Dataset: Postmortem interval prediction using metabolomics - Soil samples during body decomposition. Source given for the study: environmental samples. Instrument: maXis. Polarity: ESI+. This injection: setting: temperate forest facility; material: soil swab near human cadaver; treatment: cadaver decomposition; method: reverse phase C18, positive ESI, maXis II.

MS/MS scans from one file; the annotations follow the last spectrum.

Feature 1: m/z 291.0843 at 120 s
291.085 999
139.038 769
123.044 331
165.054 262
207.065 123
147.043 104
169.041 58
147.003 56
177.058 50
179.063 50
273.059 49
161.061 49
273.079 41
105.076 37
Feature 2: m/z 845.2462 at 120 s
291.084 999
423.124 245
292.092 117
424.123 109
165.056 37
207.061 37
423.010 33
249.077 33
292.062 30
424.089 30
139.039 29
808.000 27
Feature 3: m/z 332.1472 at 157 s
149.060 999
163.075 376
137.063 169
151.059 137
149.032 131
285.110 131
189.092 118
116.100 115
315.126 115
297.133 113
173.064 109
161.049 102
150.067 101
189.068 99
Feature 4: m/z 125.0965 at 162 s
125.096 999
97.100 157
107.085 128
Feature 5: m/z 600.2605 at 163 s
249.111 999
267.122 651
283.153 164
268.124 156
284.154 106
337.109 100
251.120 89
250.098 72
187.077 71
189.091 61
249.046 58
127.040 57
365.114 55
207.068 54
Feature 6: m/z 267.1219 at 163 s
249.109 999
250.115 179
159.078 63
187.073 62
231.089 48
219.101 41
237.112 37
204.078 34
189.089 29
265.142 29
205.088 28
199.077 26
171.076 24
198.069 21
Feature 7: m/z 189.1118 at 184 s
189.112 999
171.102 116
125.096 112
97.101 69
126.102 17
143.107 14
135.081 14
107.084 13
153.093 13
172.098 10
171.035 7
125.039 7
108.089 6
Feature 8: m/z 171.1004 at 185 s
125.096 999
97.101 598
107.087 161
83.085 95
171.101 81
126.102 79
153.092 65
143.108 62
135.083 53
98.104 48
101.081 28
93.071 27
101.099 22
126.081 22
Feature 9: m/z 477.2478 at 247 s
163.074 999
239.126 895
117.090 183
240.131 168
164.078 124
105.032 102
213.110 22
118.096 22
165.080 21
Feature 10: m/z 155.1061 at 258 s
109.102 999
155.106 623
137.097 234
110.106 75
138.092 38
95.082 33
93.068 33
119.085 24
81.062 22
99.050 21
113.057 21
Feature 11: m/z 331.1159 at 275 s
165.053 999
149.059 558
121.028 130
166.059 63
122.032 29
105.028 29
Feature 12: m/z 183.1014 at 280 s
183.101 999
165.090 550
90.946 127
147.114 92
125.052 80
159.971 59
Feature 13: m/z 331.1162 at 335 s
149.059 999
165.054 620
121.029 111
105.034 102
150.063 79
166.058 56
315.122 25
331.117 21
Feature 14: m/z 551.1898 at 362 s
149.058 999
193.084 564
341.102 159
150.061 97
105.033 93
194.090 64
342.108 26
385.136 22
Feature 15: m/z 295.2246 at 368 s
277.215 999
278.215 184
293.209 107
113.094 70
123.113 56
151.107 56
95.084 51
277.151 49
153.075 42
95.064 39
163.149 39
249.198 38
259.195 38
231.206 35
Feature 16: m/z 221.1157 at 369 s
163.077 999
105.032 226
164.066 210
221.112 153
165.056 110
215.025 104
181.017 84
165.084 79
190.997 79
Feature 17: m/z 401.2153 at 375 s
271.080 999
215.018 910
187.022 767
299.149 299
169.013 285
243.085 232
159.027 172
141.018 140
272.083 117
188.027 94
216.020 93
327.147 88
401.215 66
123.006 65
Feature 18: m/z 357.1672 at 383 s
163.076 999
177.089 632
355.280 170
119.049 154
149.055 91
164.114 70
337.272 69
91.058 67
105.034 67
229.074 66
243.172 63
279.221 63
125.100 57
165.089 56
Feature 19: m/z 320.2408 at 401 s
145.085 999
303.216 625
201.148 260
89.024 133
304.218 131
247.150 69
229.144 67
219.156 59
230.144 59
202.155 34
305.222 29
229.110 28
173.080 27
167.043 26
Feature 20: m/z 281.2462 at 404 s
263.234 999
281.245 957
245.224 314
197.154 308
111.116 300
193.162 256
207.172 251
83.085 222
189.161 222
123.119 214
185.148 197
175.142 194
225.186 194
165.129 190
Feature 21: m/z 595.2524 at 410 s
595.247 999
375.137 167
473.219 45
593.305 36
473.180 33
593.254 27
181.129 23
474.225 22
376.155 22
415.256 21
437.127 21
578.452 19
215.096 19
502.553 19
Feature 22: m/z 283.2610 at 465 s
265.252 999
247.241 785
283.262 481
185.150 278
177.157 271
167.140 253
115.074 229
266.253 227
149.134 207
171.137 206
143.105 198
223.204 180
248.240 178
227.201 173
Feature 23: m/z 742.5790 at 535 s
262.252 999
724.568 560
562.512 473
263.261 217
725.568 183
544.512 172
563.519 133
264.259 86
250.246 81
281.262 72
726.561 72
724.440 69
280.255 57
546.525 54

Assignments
1 (291.0843): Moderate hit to epicatechin, Oc1cc(O)c2c(c1)OC(c1ccc(O)c(O)c1)C(O)C2; C15H14O6 as [M+H]+. The formula is firmer than the structure. Ambiguous: 3`,4,4`,5,7-Pentahydroxyflavan (Oc1cc(O)c2c(c1)OC(c1ccc(O)c(O)c1)CC2O) fits too. Compound class: Flavonoids. Possibly an in-source product of 2.
Peak assignments: 123.044: C7H7O2+; 139.038: C7H7O3+; 147.043: C9H7O2+; 161.061: C10H9O2+; 165.054: C9H9O3+; 207.065: C11H11O4+ (C4H4O2 lost); 273.079: C15H13O5+ (H2O lost); 291.085: C15H15O6+ precursor
2 (845.2462): Ion formula C40H45O20+; adduct and structure open.
Structure candidates for C20H22O10 [2M+H]+, most likely first: Oc1ccc(C2Oc3cc(OC4OCC(O)C(O)C4O)cc(O)c3CC2O)cc1O 30%; OCC1OC(Oc2cc(O)c3c(c2)OC(c2ccc(O)c(O)c2)C(O)C3)C(O)C1O 8%; other 62%
3 (332.1472): Ion formula C18H22NO5+; adduct and structure open.
Peak assignments: 149.060: C9H9O2+; 151.059: C5H11O5+; 163.075: C10H11O2+; 189.068: C15H9+; 189.092: C12H13O2+; 285.110: C17H17O4+ (CH5NO lost); 315.126: C18H19O5+ (NH3 lost)
4 (125.0965): Ion formula C8H13O+; adduct and structure open.
Peak assignments: 97.100: C7H13+ (CO lost); 107.085: C8H11+ (H2O lost); 125.096: C8H13O+ precursor
5 (600.2605): Lyoniresinol 9'-glucoside, COc1cc(C2c3c(cc(OC)c(O)c3OC)CC(CO)C2COC2OC(CO)C(O)C(O)C2O)cc(OC)c1O or a close isomer (C28H38O13, [M+NH4]+).
Peak assignments: 127.040: C6H7O3+; 187.077: C12H11O2+; 189.091: C12H13O2+; 249.046: C5H13O11+; 249.111: C14H17O4+; 267.122: C14H19O5+; 283.153: C15H23O5+; 337.109: C13H21O10+
Structure candidates for C28H38O13 [M+NH4]+, most likely first: Lyoniresinol 9'-glucoside, COc1cc(C2c3c(cc(OC)c(O)c3OC)CC(CO)C2COC2OC(CO)C(O)C(O)C2O)cc(OC)c1O 44%; Lyoniresinol 9-glucoside, COc1cc(C2c3c(cc(OC)c(O)c3OC)CC(COC3OC(CO)C(O)C(O)C3O)C2CO)cc(OC)c1O 8%; COc1cc(C(OC2OC(CO)C(O)C(O)C2O)C2Cc3c(cc(OC)c(O)c3OC)CC2CO)cc(OC)c1O 4%; other 44%
6 (267.1219): Ion formula C14H19O5+; adduct and structure open. May be an in-source fragment.
Peak assignments: 187.073: C12H11O2+ (C2H8O3 lost); 219.101: C13H15O3+ (CH4O2 lost); 249.109: C14H17O4+ (H2O lost)
7 (189.1118): Neutral formula C9H16O4 ([M+H]+); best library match Azelaic acid, SMILES O=C(O)CCCCCCCC(=O)O. Class: Lipids and lipid-like molecules / Fatty Acyls.
Peak assignments: 97.101: C7H13+ (C2H4O4 lost); 107.084: C8H11+ (CH6O4 lost); 125.096: C8H13O+ (CH2O2 + H2O lost); 135.081: C9H11O+ (3 H2O lost); 143.107: C8H15O2+ (CH2O2 lost); 153.093: C9H13O2+ (2 H2O lost); 171.102: C9H15O3+ (H2O lost); 189.112: C9H17O4+ precursor
8 (171.1004): Ion formula C9H15O3+; adduct and structure open.
Peak assignments: 83.085: C6H11+ (C3H4O3 lost); 97.101: C7H13+ (C2H2O3 lost); 107.087: C8H11+ (CH2O2 + H2O lost); 125.096: C8H13O+ (CH2O2 lost); 143.108: C8H15O2+ (CO lost); 153.092: C9H13O2+ (H2O lost); 171.101: C9H15O3+ precursor
9 (477.2478): Ion formula C26H37O8+; adduct and structure open. Likely class: Benzene and substituted derivatives. Confidence 0.99.
Peak assignments: 105.032: C7H5O+; 117.090: C6H13O2+; 163.074: C10H11O2+; 239.126: C13H19O4+
10 (155.1061): Ion C9H15O2+, likely [M+H]+ of C9H14O2; structure open.
Peak assignments: 109.102: C8H13+ (CH2O2 lost); 137.097: C9H13O+ (H2O lost); 155.106: C9H15O2+ precursor
Structure candidates for C9H14O2 [M+H]+, most likely first: 2-nonen-4-olide, CCCCCC1C=CC(=O)O1 43%; 2-butan-2-yl-2,3-dihydropyran-6-one, CCC(C)C1CC=CC(=O)O1 5%; 2-butyl-3-methyl-2H-furan-5-one, CCCCC1OC(=O)C=C1C 3%; other 49%
11 (331.1159): Ion C18H19O6+, likely [M+H]+ of C18H18O6; structure open. Likely class: Benzene and substituted derivatives. Confidence 0.97.
Peak assignments: 121.028: C7H5O2+; 149.059: C9H9O2+; 165.053: C9H9O3+
Structure candidates for C18H18O6 [M+H]+, most likely first: O=C(OCCOCCOC(=O)c1ccc(O)cc1)c1ccccc1 (in silico) 17%; O=C(OCCOCCOC(=O)c1ccccc1O)c1ccccc1 (in silico) 6%; other 77%
12 (183.1014): Ion C10H15O3+, likely [M+H]+ of C10H14O3; structure open.
Peak assignments: 165.090: C10H13O2+ (H2O lost); 183.101: C10H15O3+ precursor
Structure candidates for C10H14O3 [M+H]+, most likely first: 1-(3,4-dimethoxyphenyl)ethanol, COc1ccc(C(C)O)cc1OC 7%; spiro[1,3-dioxolane-2,5'-bicyclo[4.2.0]octane]-2'-one, O=C1CCC2(OCCO2)C2CCC12 4%; other 89%
13 (331.1162): Ion C18H19O6+, likely [M+H]+ of C18H18O6; structure open. Likely class: Benzene and substituted derivatives. Confidence 0.99.
Peak assignments: 105.034: C7H5O+; 121.029: C7H5O2+; 149.059: C9H9O2+; 165.054: C9H9O3+; 331.117: C18H19O6+ precursor
Structure candidates for C18H18O6 [M+H]+, most likely first: O=C(OCCOCCOC(=O)c1ccc(O)cc1)c1ccccc1 (in silico) 17%; O=C(OCCOCCOC(=O)c1ccccc1O)c1ccccc1 (in silico) 6%; other 77%
14 (551.1898): Ion C30H31O10+, likely [M+H]+ of C30H30O10; structure open. Likely class: Benzene and substituted derivatives. Confidence 0.98.
Peak assignments: 105.033: C7H5O+; 149.058: C9H9O2+; 193.084: C11H13O3+; 341.102: C19H17O6+
Structure candidates for C30H30O10 [M+H]+, most likely first: O=C(OCCOCCOC(=O)c1ccccc1C(=O)OCCOCCOC(=O)c1ccccc1)c1ccccc1 (in silico) 22%; other 78%
15 (295.2246): Ion formula C18H31O3+; adduct and structure open.
Peak assignments: 95.084: C7H11+; 277.215: C18H29O2+ (H2O lost)
16 (221.1157): Ion formula C13H17O3+; adduct and structure open.
Peak assignments: 105.032: C7H5O+; 163.077: C10H11O2+ (C3H6O lost); 165.056: C9H9O3+ (C4H8 lost)
17 (401.2153): Ion C20H33O8+, likely [M+H]+ of C20H32O8; structure open.
Peak assignments: 141.018: C6H5O4+; 159.027: C6H7O5+; 169.013: C7H5O5+; 187.022: C7H7O6+; 215.018: C8H7O7+; 243.085: C11H15O6+; 271.080: C12H15O7+; 299.149: C15H23O6+; 327.147: C16H23O7+ (C4H10O lost); 401.215: C20H33O8+ precursor
18 (357.1672): Ion C21H25O5+, likely [M+H]+ of C21H24O5; structure open.
Peak assignments: 105.034: C7H5O+; 119.049: C8H7O+; 163.076: C10H11O2+; 165.089: C10H13O2+; 177.089: C11H13O2+; 243.172: C17H23O+
19 (320.2408): Ion C16H34NO5+, likely [M+NH4]+ of C16H30O5; structure open. Confidence 0.96.
Peak assignments: 89.024: C3H5O3+; 145.085: C7H13O3+; 201.148: C11H21O3+; 303.216: C16H31O5+ (NH3 lost)
20 (281.2462): Ion formula C18H33O2+; adduct and structure open.
Peak assignments: 83.085: C6H11+; 111.116: C8H15+; 123.119: C9H15+; 165.129: C11H17O+; 197.154: C12H21O2+ (C6H12 lost); 207.172: C14H23O+ (C4H10O lost); 225.186: C14H25O2+ (C4H8 lost); 245.224: C18H29+ (2 H2O lost); 263.234: C18H31O+ (H2O lost); 281.245: C18H33O2+ precursor
21 (595.2524): Unknown.
22 (283.2610): Ion formula C18H35O2+; adduct and structure open. Confidence 0.96.
Peak assignments: 115.074: C6H11O2+; 149.134: C11H17+; 171.137: C10H19O2+; 223.204: C15H27O+ (C3H8O lost); 227.201: C14H27O2+ (C4H8 lost); 247.241: C18H31+ (2 H2O lost); 265.252: C18H33O+ (H2O lost); 283.262: C18H35O2+ precursor
23 (742.5790): Ion C42H80NO9+, likely [M+H]+ of C42H79NO9; structure open. Likely class: Sphingolipids. Confidence 0.95.
Peak assignments: 262.252: C18H32N+; 544.512: C36H66NO2+; 546.525: C36H68NO2+; 563.519: C40H67O+; 724.568: C42H78NO8+ (H2O lost)
